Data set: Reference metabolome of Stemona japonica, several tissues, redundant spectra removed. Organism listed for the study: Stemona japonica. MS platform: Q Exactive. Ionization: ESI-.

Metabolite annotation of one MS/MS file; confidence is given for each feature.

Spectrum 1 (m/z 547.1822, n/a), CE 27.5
large (20-100%): 373.129 [C20H21O7-]; 173.045 [C7H9O5-]; 162.069 [C10H10O2-•]; 151.040 [C8H7O3-]; 136.017 [C7H4O3-•] | small (0-20%): 311.129 [C19H19O4-]; 296.105; 281.082 [C17H13O4-]; 221.082 [C12H13O4-]; 191.056 [C7H11O6-]; 155.035 [C7H7O4-]; 149.061 [C9H9O2-]; 134.037; 121.030 [C7H5O2-]; 111.045 [C6H7O2-]; 93.035 [C6H5O-]; 59.014 [C2H3O2-]
Interpretation: Composition C27H31O12-; not identified further.

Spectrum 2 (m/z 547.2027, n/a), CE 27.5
large (20-100%): 293.088 [C11H17O9-]; 193.087 [C11H13O3-]; 178.064 [C10H10O3-•]; 163.040 [C9H7O3-]; 149.045 [C5H9O5-]; 131.035 [C5H7O4-]; 125.024 [C6H5O3-]; 101.025 [C4H5O3-]; 89.024 [C3H5O3-]; 71.014 [C3H3O2-]; 59.014 [C2H3O2-] | small (0-20%): 349.202 [C20H29O5-]; 191.056 [C7H11O6-]; 113.025 [C5H5O3-]; 85.030 [C4H5O2-]; 73.029 [C3H5O2-]; 69.035 [C4H5O-]; 61.988
Interpretation: Composition C24H35O14-; not identified further.

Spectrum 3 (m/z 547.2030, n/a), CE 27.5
large (20-100%): 88.988 [C2HO4-] | small (0-20%): 433.247; 113.025 [C5H5O3-]; 101.024 [C4H5O3-]; 89.024 [C3H5O3-]; 85.029 [C4H5O2-]; 71.014 [C3H3O2-]; 60.993 [CHO3-]; 59.014 [C2H3O2-]
Interpretation: Composition C24H35O14-; not identified further.

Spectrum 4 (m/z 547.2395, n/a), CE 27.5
large (20-100%): 547.238 [C25H39O13- (precursor)]; 433.249; 113.025 [C5H5O3-]; 101.024 [C4H5O3-]; 89.024 [C3H5O3-]; 88.988 [C2HO4-]; 71.014 [C3H3O2-]; 59.014 [C2H3O2-] | small (0-20%): 297.119 [C11H21O9-]; 249.113 [C14H17O4-]; 205.123 [C13H17O2-]; 189.092 [C12H13O2-]; 187.113 [C13H15O-]; 161.097 [C11H13O-]; 161.046 [C6H9O5-]; 119.035 [C4H7O4-]; 85.029 [C4H5O2-]; 73.029 [C3H5O2-]
Interpretation: Composition C25H39O13-; not identified further.

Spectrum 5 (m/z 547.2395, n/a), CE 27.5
large (20-100%): 547.238 [C25H39O13- (precursor)]; 433.244 [C21H37O9-]; 113.024 [C5H5O3-]; 101.024 [C4H5O3-]; 89.024 [C3H5O3-]; 71.014 [C3H3O2-]; 59.014 [C2H3O2-] | small (0-20%): 297.118 [C11H21O9-]; 249.112 [C14H17O4-]; 189.092 [C12H13O2-]; 187.113 [C13H15O-]; 179.056 [C6H11O6-]; 161.097 [C11H13O-]; 161.045 [C6H9O5-]; 135.066 [C5H11O4-]; 119.035 [C4H7O4-]; 85.029 [C4H5O2-]; 73.029 [C3H5O2-]
Interpretation: Likely formula C25H40O13 ([M-H]-, ion C25H39O13-).

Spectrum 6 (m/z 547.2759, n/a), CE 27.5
large (20-100%): 433.244 [C21H37O9-]; 119.035 [C4H7O4-]; 113.024 [C5H5O3-]; 101.024 [C4H5O3-]; 89.024 [C3H5O3-]; 71.014 [C3H3O2-]; 59.014 [C2H3O2-] | small (0-20%): 271.190; 179.056 [C6H11O6-]; 161.045 [C6H9O5-]; 143.035 [C6H7O4-]; 96.960; 88.988 [C2HO4-]; 87.045 [C4H7O2-]; 85.030 [C4H5O2-]; 73.029 [C3H5O2-]; 69.035 [C4H5O-]
Interpretation: Composition C26H43O12-; not identified further.

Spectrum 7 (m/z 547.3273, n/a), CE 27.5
large (20-100%): 547.327 [C31H47O8- (precursor)]; 473.291 [C28H41O6- (C3H6O2 lost)]; 175.040 [C10H7O3-]; 160.017; 133.030 [C8H5O2-] | small (0-20%): 455.280 [C28H39O5- (C3H8O3 lost)]; 441.265 [C27H37O5-]; 343.191 [C21H27O4-]; 297.243 [C18H33O3-]; 196.895; 193.908; 193.051 [C10H9O4-]; 161.024 [C9H5O3-]; 148.053; 134.037 [C8H6O2-•]; 132.022; 105.035 [C7H5O-]; 78.959
Interpretation: Composition C31H47O8-; not identified further.

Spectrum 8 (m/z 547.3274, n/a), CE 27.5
large (20-100%): 547.327 [C31H47O8- (precursor)]; 473.290 [C28H41O6- (C3H6O2 lost)]; 175.040 [C10H7O3-]; 160.016; 133.030 [C8H5O2-] | small (0-20%): 455.280 [C28H39O5- (C3H8O3 lost)]; 441.264 [C27H37O5-]; 343.192 [C21H27O4-]; 297.243 [C18H33O3-]; 196.895; 193.907; 193.051 [C10H9O4-]; 161.024 [C9H5O3-]; 148.053; 134.037 [C8H6O2-•]; 132.022; 105.035 [C7H5O-]; 78.959
Interpretation: Composition C31H47O8-; not identified further.

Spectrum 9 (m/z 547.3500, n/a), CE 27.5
large (20-100%): 505.339 [C26H49O9- (C2H2O lost)]; 487.327 [C26H47O8- (C2H4O2 lost)]; 59.014 [C2H3O2-] | small (0-20%): 343.285 [C20H39O4-]; 191.056 [C7H11O6-]; 173.046 [C7H9O5-]; 113.025 [C5H5O3-]; 101.024 [C4H5O3-]; 85.030 [C4H5O2-]; 83.014 [C4H3O2-]; 73.029 [C3H5O2-]; 71.014 [C3H3O2-]
Interpretation: Composition C28H51O10-; not identified further.

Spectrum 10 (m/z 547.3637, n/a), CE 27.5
large (20-100%): 547.364 [C32H51O7- (precursor)]; 455.316 [C29H43O4- (C3H8O3 lost)]; 145.029 [C9H5O2-] | small (0-20%): 473.327 [C29H45O5- (C3H6O2 lost)]; 387.327 [C26H43O2-]; 327.290 [C20H39O3-]; 163.040 [C9H7O3-]; 119.050 [C8H7O-]; 117.035 [C8H5O-]; 96.960
Interpretation: Tentative composition C32H51O7-.

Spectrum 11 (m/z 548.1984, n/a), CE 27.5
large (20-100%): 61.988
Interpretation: Formula only (level 4): ion C23H34NO14-; adduct uncertain.

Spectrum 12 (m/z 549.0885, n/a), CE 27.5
large (20-100%): 505.099 [C23H21O13- (CO2 lost)]; 301.035 [C15H9O7-]; 300.027 [C15H8O7-•]; 271.025; 255.030; 59.014 [C2H3O2-] | small (0-20%): 503.250; 243.030 [C13H7O5-]; 191.056 [C7H11O6-]; 151.004; 119.035 [C4H7O4-]; 113.025 [C5H5O3-]; 101.024 [C4H5O3-]; 100.934; 96.960; 89.024 [C3H5O3-]; 85.029 [C4H5O2-]; 71.014 [C3H3O2-]
Interpretation: Likely formula C24H22O15 ([M-H]-, ion C24H21O15-).
Structure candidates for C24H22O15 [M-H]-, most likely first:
Quercetin 3-O-malonylglucoside, O=C(O)CC(=O)OCC1OC(Oc2c(-c3ccc(O)c(O)c3)oc3cc(O)cc(O)c3c2=O)C(O)C(O)C1O (30%)
O=C(O)CC(=O)OC1C(Oc2c(-c3ccc(O)c(O)c3)oc3cc(O)cc(O)c3c2=O)OC(CO)C(O)C1O (8%)
O=C(O)CC(=O)OC1C(O)C(CO)OC(Oc2c(-c3ccc(O)c(O)c3)oc3cc(O)cc(O)c3c2=O)C1O (6%)
something else (56%)

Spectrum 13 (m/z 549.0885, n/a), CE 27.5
large (20-100%): 505.099 [C23H21O13- (CO2 lost)]; 301.035 [C15H9O7-]; 300.027 [C15H8O7-•]; 271.025; 255.030 | small (0-20%): 463.088 [C21H19O12- (C3H2O3 lost)]; 243.030 [C13H7O5-]; 178.999; 151.004; 71.014 [C3H3O2-]; 59.014 [C2H3O2-]
Interpretation: Likely formula C24H22O15 ([M-H]-, ion C24H21O15-).
Structure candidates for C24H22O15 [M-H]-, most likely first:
Quercetin 3-O-malonylglucoside, O=C(O)CC(=O)OCC1OC(Oc2c(-c3ccc(O)c(O)c3)oc3cc(O)cc(O)c3c2=O)C(O)C(O)C1O (30%)
O=C(O)CC(=O)OC1C(Oc2c(-c3ccc(O)c(O)c3)oc3cc(O)cc(O)c3c2=O)OC(CO)C(O)C1O (8%)
O=C(O)CC(=O)OC1C(O)C(CO)OC(Oc2c(-c3ccc(O)c(O)c3)oc3cc(O)cc(O)c3c2=O)C1O (6%)
something else (56%)

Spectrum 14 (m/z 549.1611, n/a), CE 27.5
large (20-100%): 387.108 [C20H19O8-]; 193.050 [C10H9O4-]; 178.027 [C9H6O4-•]; 134.037 [C8H6O2-•] | small (0-20%): 357.099 [C19H17O7-]; 263.057 [C13H11O6-]; 150.032; 149.061 [C9H9O2-]; 123.045 [C7H7O2-]; 108.022 [C6H4O2-•]; 68.998 [C3HO2-]
Interpretation: Likely formula C26H30O13 ([M-H]-, ion C26H29O13-).
Structure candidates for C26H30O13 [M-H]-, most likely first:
COc1cc(C=CC(=O)O)ccc1OC(CO)C(=O)c1ccc(OC2OC(CO)C(O)C(O)C2O)c(OC)c1 (in silico) (13%)
something else (87%)

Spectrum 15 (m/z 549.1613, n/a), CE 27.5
large (20-100%): 375.108 [C19H19O8-]; 369.098 [C20H17O7-]; 301.108 [C17H17O5-]; 286.085 [C16H14O5-•]; 271.061 [C15H11O5-]; 207.030 [C10H7O5-]; 193.051 [C10H9O4-]; 134.037 [C8H6O2-•]; 59.014 [C2H3O2-] | small (0-20%): 299.092 [C17H15O5-]; 178.027 [C9H6O4-•]; 173.046 [C7H9O5-]; 164.048 [C9H8O3-•]; 163.040 [C9H7O3-]; 151.040 [C8H7O3-]; 123.045 [C7H7O2-]; 108.022 [C6H4O2-•]; 71.014 [C3H3O2-]
Interpretation: Likely formula C26H30O13 ([M-H]-, ion C26H29O13-).

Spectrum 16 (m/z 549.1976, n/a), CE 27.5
large (20-100%): 273.113 [C16H17O4-]; 107.050 [C7H7O-] | small (0-20%): 255.102 [C16H15O3-]
Interpretation: Tentative composition C27H33O12-.

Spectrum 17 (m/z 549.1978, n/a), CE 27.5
large (20-100%): 387.145 [C21H23O7-]; 181.051 [C9H9O4-]; 166.027 [C8H6O4-•]; 151.040 [C8H7O3-]; 136.017 [C7H4O3-•] | small (0-20%): 372.121; 357.098; 151.004; 137.025 [C7H5O3-]; 80.917; 59.014
Interpretation: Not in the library, but it fragments like Symplocosin (COc1cc(C2OCC3C(c4ccc(OC5OC(CO)C(O)C(O)C5O)c(OC)c4)OCC23)ccc1O) offset by +30.0106 = +CH2O. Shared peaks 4, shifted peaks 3. That gives C27H34O12 ([M-H]-). Treat the relationship as a lead only.

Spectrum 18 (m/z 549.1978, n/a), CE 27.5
large (20-100%): 387.145 [C21H23O7-]; 225.092 [C15H13O2-] | small (0-20%): 181.102; 181.051; 166.027; 151.040; 136.017; 89.024 [C3H5O3-]; 59.014 [C2H3O2-]
Interpretation: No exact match. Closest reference: 4-Allyl-o-phenylenebis(beta-D-glucopyranoside), C=CCc1ccc(OC2OC(CO)C(O)C(O)C2O)c(OC2OC(CO)C(O)C(O)C2O)c1 ([M-H]- 473.1664), shifted by +76.0313 (+C6H4). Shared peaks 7, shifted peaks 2. So [M-H]- of C27H34O12. The link is tentative.

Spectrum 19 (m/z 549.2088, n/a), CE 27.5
large (20-100%): 549.208 [C26H33N2O11- (precursor)]; 517.183 [C25H29N2O10- (CH4O lost)]; 369.146 [C20H21N2O5-]; 337.119 [C19H17N2O4-]; 222.077 [C11H12NO4-]; 190.051 [C10H8NO3-]; 134.061 [C8H8NO-]; 89.024 [C3H5O3-]; 71.014 [C3H3O2-]; 59.014 [C2H3O2-] | small (0-20%): 314.125 [C14H20NO7-]; 158.025; 131.038; 119.035 [C4H7O4-]; 116.929; 113.024 [C5H5O3-]; 101.024 [C4H5O3-]; 85.029 [C4H5O2-]
Interpretation: Likely formula C26H34N2O11 ([M-H]-, ion C26H33N2O11-).

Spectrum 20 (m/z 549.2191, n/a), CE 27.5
large (20-100%): 88.988 [C2HO4-] | small (0-20%): 71.014 [C3H3O2-]; 60.993 [CHO3-]; 59.014 [C2H3O2-]
Interpretation: Precursor ion composition C24H37O14-; no structure assigned.

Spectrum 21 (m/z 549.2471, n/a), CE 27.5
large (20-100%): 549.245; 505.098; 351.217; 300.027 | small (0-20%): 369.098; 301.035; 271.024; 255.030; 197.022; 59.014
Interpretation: No annotation.

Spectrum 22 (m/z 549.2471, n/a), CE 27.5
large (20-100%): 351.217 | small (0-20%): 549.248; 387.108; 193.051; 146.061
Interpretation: Unknown.

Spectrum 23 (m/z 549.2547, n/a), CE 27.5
large (20-100%): 549.255 [C25H41O13- (precursor)]; 113.025 [C5H5O3-]; 101.024 [C4H5O3-]; 89.024 [C3H5O3-]; 85.029 [C4H5O2-]; 71.014 [C3H3O2-]; 59.014 [C2H3O2-] | small (0-20%): 387.202 [C19H31O8-]; 207.138 [C13H19O2-]; 189.129 [C13H17O-]; 179.056 [C6H11O6-]; 163.113 [C11H15O-]; 161.046 [C6H9O5-]; 143.035 [C6H7O4-]; 123.082 [C8H11O-]; 119.035 [C4H7O4-]; 83.014 [C4H3O2-]; 73.029 [C3H5O2-]
Interpretation: Composition C25H41O13-; not identified further.

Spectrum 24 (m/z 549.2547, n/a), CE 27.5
large (20-100%): 549.255 [C25H41O13- (precursor)]; 119.035 [C4H7O4-]; 113.025 [C5H5O3-]; 101.024 [C4H5O3-]; 89.024 [C3H5O3-]; 71.014 [C3H3O2-]; 59.014 [C2H3O2-] | small (0-20%): 387.202 [C19H31O8-]; 179.056 [C6H11O6-]; 161.046 [C6H9O5-]; 143.035 [C6H7O4-]; 95.014 [C5H3O2-]; 85.030 [C4H5O2-]; 73.029 [C3H5O2-]
Interpretation: Composition C25H41O13-; not identified further.

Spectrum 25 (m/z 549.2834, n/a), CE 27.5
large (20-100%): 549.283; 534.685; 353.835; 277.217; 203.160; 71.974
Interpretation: No annotation.

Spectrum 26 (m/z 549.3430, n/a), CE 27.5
large (20-100%): 549.343 [C31H49O8- (precursor)]; 475.306 [C28H43O6- (C3H6O2 lost)]; 175.040 [C10H7O3-]; 160.017; 133.030 [C8H5O2-] | small (0-20%): 457.296 [C28H41O5- (C3H8O3 lost)]; 443.280 [C27H39O5-]; 373.238 [C23H33O4-]; 299.259 [C18H35O3-]; 193.050 [C10H9O4-]; 161.061 [C10H9O2-]; 161.024 [C9H5O3-]; 148.053; 137.024 [C7H5O3-]; 135.045 [C8H7O2-]; 134.037 [C8H6O2-•]; 132.022; 105.035 [C7H5O-]
Interpretation: Composition C31H49O8-; not identified further.

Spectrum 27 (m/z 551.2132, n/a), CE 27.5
large (20-100%): 323.098 [C12H19O10-]; 227.108 [C15H15O2-]; 221.066 [C8H13O7-]; 179.056 [C6H11O6-]; 173.046 [C7H9O5-]; 136.053 [C8H8O2-•]; 125.024 [C6H5O3-]; 119.035 [C4H7O4-]; 113.024 [C5H5O3-]; 101.024 [C4H5O3-]; 89.024 [C3H5O3-]; 71.014 [C3H3O2-]; 59.014 [C2H3O2-] | small (0-20%): 389.146 [C17H25O10-]; 351.218 [C20H31O5-]; 161.045 [C6H9O5-]; 143.035 [C6H7O4-]; 85.029 [C4H5O2-]
Interpretation: Composition C27H35O12-; not identified further.

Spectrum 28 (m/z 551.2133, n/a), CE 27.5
large (20-100%): 437.181 [C22H29O9-]; 257.118 [C16H17O3-]; 179.056 [C6H11O6-]; 119.035 [C4H7O4-]; 113.024 [C5H5O3-]; 101.024 [C4H5O3-]; 89.024 [C3H5O3-]; 71.014 [C3H3O2-]; 59.014 [C2H3O2-] | small (0-20%): 235.082 [C9H15O7-]; 201.092 [C13H13O2-]; 191.056 [C7H11O6-]; 161.046 [C6H9O5-]; 143.035 [C6H7O4-]; 116.928; 87.009 [C3H3O3-]; 85.030 [C4H5O2-]; 61.988
Interpretation: Likely formula C27H36O12 ([M-H]-, ion C27H35O12-).

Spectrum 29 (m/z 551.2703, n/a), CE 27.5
large (20-100%): 551.270 [C25H43O13- (precursor)]; 119.035 [C4H7O4-]; 113.024 [C5H5O3-]; 101.024 [C4H5O3-]; 89.024 [C3H5O3-]; 71.014 [C3H3O2-]; 59.014 [C2H3O2-] | small (0-20%): 389.125; 231.066 [C13H11O4-]; 193.051 [C10H9O4-]; 179.056 [C6H11O6-]; 161.046 [C6H9O5-]; 143.035 [C6H7O4-]; 134.037; 95.014 [C5H3O2-]; 85.029 [C4H5O2-]
Interpretation: Likely formula C25H44O13 ([M-H]-, ion C25H43O13-).
